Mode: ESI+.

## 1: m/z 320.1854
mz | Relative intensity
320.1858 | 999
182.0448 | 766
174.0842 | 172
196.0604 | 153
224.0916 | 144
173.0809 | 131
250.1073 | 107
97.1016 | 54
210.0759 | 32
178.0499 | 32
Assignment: Composition C18H26NO4+; not identified further. Eluted at 6.3 min.
Peak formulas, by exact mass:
- m/z 320.1858 C18H26NO4+ precursor
- m/z 250.1073 C13H16NO4+
- m/z 224.0916 C11H14NO4+
- m/z 210.0759 C10H12NO4+
- m/z 196.0604 C9H10NO4+
- m/z 182.0448 C8H8NO4+
- m/z 178.0499 C9H8NO3+
- m/z 173.0809 C8H13O4+
- m/z 97.1016 C7H13+

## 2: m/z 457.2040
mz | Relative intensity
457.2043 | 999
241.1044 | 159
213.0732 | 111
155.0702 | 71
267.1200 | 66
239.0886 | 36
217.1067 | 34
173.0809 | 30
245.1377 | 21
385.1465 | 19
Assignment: Likely formula C20H34O10 ([M+Na]+, ion C20H34NaO10+). Class: Carboxylic acids and derivatives. This ion alone may not settle the call. Eluted at 6.3 min.
Peak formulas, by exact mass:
- m/z 457.2043 C20H34NaO10+ precursor
- m/z 385.1465 C16H26NaO9+
- m/z 267.1200 C12H20NaO5+
- m/z 241.1044 C10H18NaO5+
- m/z 239.0886 C10H16NaO5+
- m/z 217.1067 C10H17O5+
- m/z 213.0732 C8H14NaO5+
- m/z 173.0809 C8H13O4+
- m/z 155.0702 C8H11O3+

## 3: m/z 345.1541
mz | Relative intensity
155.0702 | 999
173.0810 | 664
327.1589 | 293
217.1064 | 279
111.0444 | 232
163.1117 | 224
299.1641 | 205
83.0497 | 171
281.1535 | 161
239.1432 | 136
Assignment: Composition C16H25O8+; not identified further. Eluted at 6.4 min.
Peak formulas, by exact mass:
- m/z 217.1064 C10H17O5+
- m/z 173.0810 C8H13O4+
- m/z 163.1117 C11H15O+
- m/z 155.0702 C8H11O3+
- m/z 111.0444 C6H7O2+
- m/z 83.0497 C5H7O+

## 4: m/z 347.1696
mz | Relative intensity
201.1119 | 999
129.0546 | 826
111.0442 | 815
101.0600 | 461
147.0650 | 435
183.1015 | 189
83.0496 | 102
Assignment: Likely formula C16H26O8 ([M+H]+, ion C16H27O8+). Eluted at 6.4 min.
Chance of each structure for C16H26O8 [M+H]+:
- 6-[4-(5-carboxypentanoyloxy)butoxy]-6-oxohexanoic acid, O=C(O)CCCCC(=O)OCCCCOC(=O)CCCCC(=O)O, p=0.46
- 6-[3-(5-carboxypentanoyloxy)butoxy]-6-oxohexanoic acid, CC(CCOC(=O)CCCCC(=O)O)OC(=O)CCCCC(=O)O, p=0.15
- CC(COC(=O)CCCCC(=O)O)COC(=O)CCCCC(=O)O, p=0.05
- not listed, p=0.34
Peak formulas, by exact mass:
- m/z 201.1119 C10H17O4+
- m/z 183.1015 C10H15O3+
- m/z 147.0650 C6H11O4+
- m/z 129.0546 C6H9O3+
- m/z 111.0442 C6H7O2+
- m/z 101.0600 C5H9O2+
- m/z 83.0496 C5H7O+

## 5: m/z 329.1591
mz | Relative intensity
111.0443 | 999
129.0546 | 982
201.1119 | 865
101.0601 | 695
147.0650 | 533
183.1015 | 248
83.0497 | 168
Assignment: Composition C16H25O7+; not identified further. Eluted at 6.4 min.
Chance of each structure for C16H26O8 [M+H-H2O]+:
- 6-[4-(5-carboxypentanoyloxy)butoxy]-6-oxohexanoic acid, O=C(O)CCCCC(=O)OCCCCOC(=O)CCCCC(=O)O, p=0.27
- 6-[3-(5-carboxypentanoyloxy)butoxy]-6-oxohexanoic acid, CC(CCOC(=O)CCCCC(=O)O)OC(=O)CCCCC(=O)O, p=0.12
- CC(COC(=O)CCCCC(=O)O)COC(=O)CCCCC(=O)O, p=0.12
- not listed, p=0.49
Peak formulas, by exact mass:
- m/z 201.1119 C10H17O4+
- m/z 183.1015 C10H15O3+
- m/z 147.0650 C6H11O4+
- m/z 129.0546 C6H9O3+
- m/z 111.0443 C6H7O2+
- m/z 101.0601 C5H9O2+
- m/z 83.0497 C5H7O+

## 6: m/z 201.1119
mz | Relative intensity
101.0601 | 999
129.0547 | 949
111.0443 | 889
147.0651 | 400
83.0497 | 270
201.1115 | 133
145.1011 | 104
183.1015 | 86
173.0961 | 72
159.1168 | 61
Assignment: Composition C10H17O4+; not identified further. May be an in-source fragment. Eluted at 6.4 min.
Peak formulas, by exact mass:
- m/z 201.1115 C10H17O4+ precursor
- m/z 183.1015 C10H15O3+
- m/z 147.0651 C6H11O4+
- m/z 129.0547 C6H9O3+
- m/z 111.0443 C6H7O2+
- m/z 101.0601 C5H9O2+
- m/z 83.0497 C5H7O+

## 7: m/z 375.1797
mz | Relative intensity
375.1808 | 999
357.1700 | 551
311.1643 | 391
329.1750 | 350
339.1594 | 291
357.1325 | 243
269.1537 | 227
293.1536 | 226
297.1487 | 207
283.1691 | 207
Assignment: Composition C21H27O6+; not identified further. Eluted at 6.4 min.
Peak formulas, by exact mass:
- m/z 375.1808 C21H27O6+ precursor
- m/z 357.1700 C21H25O5+
- m/z 339.1594 C21H23O4+
- m/z 329.1750 C20H25O4+
- m/z 311.1643 C20H23O3+
- m/z 297.1487 C19H21O3+
- m/z 293.1536 C20H21O2+
- m/z 283.1691 C19H23O2+
- m/z 269.1537 C18H21O2+

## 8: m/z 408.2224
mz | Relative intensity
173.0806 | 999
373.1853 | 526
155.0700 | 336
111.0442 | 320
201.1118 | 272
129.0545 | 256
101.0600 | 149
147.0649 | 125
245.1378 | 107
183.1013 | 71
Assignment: Likely formula C18H30O9 ([M+NH4]+, ion C18H34NO9+). Eluted at 6.4 min.
Chance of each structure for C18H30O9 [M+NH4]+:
- O=C(O)CCCCC(=O)OCCCCOC(=O)CCCCC(=O)OCCO (in silico), p=0.13
- not listed, p=0.87
Peak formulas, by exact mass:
- m/z 373.1853 C18H29O8+
- m/z 245.1378 C12H21O5+
- m/z 201.1118 C10H17O4+
- m/z 183.1013 C10H15O3+
- m/z 173.0806 C8H13O4+
- m/z 155.0700 C8H11O3+
- m/z 147.0649 C6H11O4+
- m/z 129.0545 C6H9O3+
- m/z 111.0442 C6H7O2+
- m/z 101.0600 C5H9O2+

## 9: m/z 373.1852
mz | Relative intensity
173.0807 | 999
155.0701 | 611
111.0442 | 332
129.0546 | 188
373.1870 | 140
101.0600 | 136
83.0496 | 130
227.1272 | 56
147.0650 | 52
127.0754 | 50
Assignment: Composition C18H29O8+; not identified further. Eluted at 6.4 min.
Peak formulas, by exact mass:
- m/z 373.1870 C18H29O8+ precursor
- m/z 227.1272 C12H19O4+
- m/z 173.0807 C8H13O4+
- m/z 155.0701 C8H11O3+
- m/z 147.0650 C6H11O4+
- m/z 129.0546 C6H9O3+
- m/z 127.0754 C7H11O2+
- m/z 111.0442 C6H7O2+
- m/z 101.0600 C5H9O2+
- m/z 83.0496 C5H7O+

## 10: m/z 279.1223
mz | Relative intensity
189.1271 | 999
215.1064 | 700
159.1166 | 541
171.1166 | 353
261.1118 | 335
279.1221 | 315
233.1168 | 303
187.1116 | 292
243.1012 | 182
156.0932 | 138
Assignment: Likely formula C15H18O5 ([M+H]+, ion C15H19O5+). Eluted at 6.4 min.
Peak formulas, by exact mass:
- m/z 279.1221 C15H19O5+ precursor
- m/z 261.1118 C15H17O4+
- m/z 243.1012 C15H15O3+
- m/z 233.1168 C14H17O3+
- m/z 215.1064 C14H15O2+
- m/z 189.1271 C13H17O+
- m/z 187.1116 C13H15O+
- m/z 171.1166 C13H15+
- m/z 159.1166 C12H15+
- m/z 156.0932 C12H12+•

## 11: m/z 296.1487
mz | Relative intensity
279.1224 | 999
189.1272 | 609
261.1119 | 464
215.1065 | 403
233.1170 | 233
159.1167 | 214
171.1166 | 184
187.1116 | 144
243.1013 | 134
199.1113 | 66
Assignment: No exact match. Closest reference: Ambrosic acid, C=C(C(=O)O)C1CC2(C)C(=O)CCC23OC1CC3C ([M+NH4]+ 282.1700), shifted by +13.9793 (+O -H2). Ion C15H22NO5+, neutral C15H18O5. The formula is firmer than the structure. Eluted at 6.4 min.
Peak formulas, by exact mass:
- m/z 279.1224 C15H19O5+
- m/z 261.1119 C15H17O4+
- m/z 243.1013 C15H15O3+
- m/z 233.1170 C14H17O3+
- m/z 215.1065 C14H15O2+
- m/z 199.1113 C14H15O+
- m/z 187.1116 C13H15O+
- m/z 159.1167 C12H15+

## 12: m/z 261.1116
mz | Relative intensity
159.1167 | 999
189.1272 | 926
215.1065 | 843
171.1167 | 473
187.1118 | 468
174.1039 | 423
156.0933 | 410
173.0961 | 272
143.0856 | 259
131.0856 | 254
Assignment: Composition C15H17O4+; not identified further. Eluted at 6.4 min.
Peak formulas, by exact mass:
- m/z 215.1065 C14H15O2+
- m/z 189.1272 C13H17O+
- m/z 187.1118 C13H15O+
- m/z 174.1039 C12H14O+•
- m/z 173.0961 C12H13O+
- m/z 171.1167 C13H15+
- m/z 159.1167 C12H15+
- m/z 156.0933 C12H12+•
- m/z 143.0856 C11H11+
- m/z 131.0856 C10H11+

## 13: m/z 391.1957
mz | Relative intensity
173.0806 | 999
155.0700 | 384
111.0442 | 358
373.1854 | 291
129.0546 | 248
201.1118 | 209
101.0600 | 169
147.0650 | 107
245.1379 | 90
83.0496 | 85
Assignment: Likely formula C18H30O9 ([M+H]+, ion C18H31O9+). Eluted at 6.5 min.
Peak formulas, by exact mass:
- m/z 373.1854 C18H29O8+
- m/z 245.1379 C12H21O5+
- m/z 201.1118 C10H17O4+
- m/z 173.0806 C8H13O4+
- m/z 155.0700 C8H11O3+
- m/z 147.0650 C6H11O4+
- m/z 129.0546 C6H9O3+
- m/z 111.0442 C6H7O2+
- m/z 101.0600 C5H9O2+
- m/z 83.0496 C5H7O+

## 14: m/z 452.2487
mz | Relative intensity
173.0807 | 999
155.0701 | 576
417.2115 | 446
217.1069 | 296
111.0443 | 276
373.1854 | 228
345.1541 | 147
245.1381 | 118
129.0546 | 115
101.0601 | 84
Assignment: Likely formula C20H34O10 ([M+NH4]+, ion C20H38NO10+). Class: Carboxylic acids and derivatives. Eluted at 6.5 min.
Peak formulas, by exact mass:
- m/z 417.2115 C20H33O9+
- m/z 373.1854 C18H29O8+
- m/z 245.1381 C12H21O5+
- m/z 217.1069 C10H17O5+
- m/z 173.0807 C8H13O4+
- m/z 155.0701 C8H11O3+
- m/z 129.0546 C6H9O3+
- m/z 111.0443 C6H7O2+
- m/z 101.0601 C5H9O2+

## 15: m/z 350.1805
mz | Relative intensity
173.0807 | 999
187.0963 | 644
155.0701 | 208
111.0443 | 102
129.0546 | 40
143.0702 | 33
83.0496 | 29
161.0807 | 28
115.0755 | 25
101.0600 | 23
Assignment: Composition C15H28NO8+; not identified further. Class: Carboxylic acids and derivatives. Eluted at 6.7 min.
Peak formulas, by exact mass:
- m/z 187.0963 C9H15O4+
- m/z 173.0807 C8H13O4+
- m/z 155.0701 C8H11O3+
- m/z 129.0546 C6H9O3+
- m/z 111.0443 C6H7O2+

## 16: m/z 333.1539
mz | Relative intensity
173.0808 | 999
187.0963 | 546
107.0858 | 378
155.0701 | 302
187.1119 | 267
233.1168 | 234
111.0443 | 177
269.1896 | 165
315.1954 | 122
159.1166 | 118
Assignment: Composition C15H25O8+; not identified further. This ion alone may not settle the call. Eluted at 6.7 min.
Peak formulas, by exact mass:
- m/z 233.1168 C14H17O3+
- m/z 187.1119 C13H15O+
- m/z 187.0963 C9H15O4+
- m/z 173.0808 C8H13O4+
- m/z 159.1166 C12H15+
- m/z 155.0701 C8H11O3+
- m/z 111.0443 C6H7O2+
- m/z 107.0858 C8H11+

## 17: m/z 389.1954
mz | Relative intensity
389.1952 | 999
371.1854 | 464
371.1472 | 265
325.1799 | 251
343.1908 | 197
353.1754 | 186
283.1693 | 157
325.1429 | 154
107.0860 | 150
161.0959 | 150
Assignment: Composition C22H29O6+; not identified further. Eluted at 6.7 min.
Peak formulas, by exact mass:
- m/z 389.1952 C22H29O6+ precursor
- m/z 371.1854 C22H27O5+
- m/z 353.1754 C22H25O4+
- m/z 343.1908 C21H27O4+
- m/z 325.1799 C21H25O3+
- m/z 283.1693 C19H23O2+
- m/z 161.0959 C11H13O+
- m/z 107.0860 C8H11+

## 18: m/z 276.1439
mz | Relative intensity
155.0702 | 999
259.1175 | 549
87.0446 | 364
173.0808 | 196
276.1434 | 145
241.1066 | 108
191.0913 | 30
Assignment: Composition C12H22NO6+; not identified further. Eluted at 6.7 min.
Peak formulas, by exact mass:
- m/z 276.1434 C12H22NO6+ precursor
- m/z 259.1175 C12H19O6+
- m/z 241.1066 C12H17O5+
- m/z 173.0808 C8H13O4+
- m/z 155.0702 C8H11O3+
- m/z 87.0446 C4H7O2+

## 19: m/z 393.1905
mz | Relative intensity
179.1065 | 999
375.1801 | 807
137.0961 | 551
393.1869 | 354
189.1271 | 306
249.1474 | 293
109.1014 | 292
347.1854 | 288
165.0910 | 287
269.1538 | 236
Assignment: Composition C21H29O7+; not identified further. Eluted at 6.8 min.
Peak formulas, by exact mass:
- m/z 393.1869 C21H29O7+ precursor
- m/z 375.1801 C21H27O6+
- m/z 347.1854 C20H27O5+
- m/z 269.1538 C18H21O2+
- m/z 189.1271 C13H17O+
- m/z 179.1065 C11H15O2+
- m/z 165.0910 C10H13O2+
- m/z 137.0961 C9H13O+
- m/z 109.1014 C8H13+

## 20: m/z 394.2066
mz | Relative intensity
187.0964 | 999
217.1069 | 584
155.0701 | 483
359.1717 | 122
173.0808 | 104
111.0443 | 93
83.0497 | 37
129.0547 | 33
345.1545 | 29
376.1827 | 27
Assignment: Likely formula C17H28O9 ([M+NH4]+, ion C17H32NO9+). Class: Carboxylic acids and derivatives. Eluted at 6.8 min.
Chance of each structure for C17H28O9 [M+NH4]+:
- COC(=O)CCCCC(=O)OCCOCCOC(=O)CCCCC(=O)O (in silico), p=0.14
- not listed, p=0.86
Peak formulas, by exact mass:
- m/z 359.1717 C17H27O8+
- m/z 217.1069 C10H17O5+
- m/z 187.0964 C9H15O4+
- m/z 173.0808 C8H13O4+
- m/z 155.0701 C8H11O3+
- m/z 111.0443 C6H7O2+

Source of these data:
Source given for the study: environmental samples
Instrument: Q Exactive
Preparation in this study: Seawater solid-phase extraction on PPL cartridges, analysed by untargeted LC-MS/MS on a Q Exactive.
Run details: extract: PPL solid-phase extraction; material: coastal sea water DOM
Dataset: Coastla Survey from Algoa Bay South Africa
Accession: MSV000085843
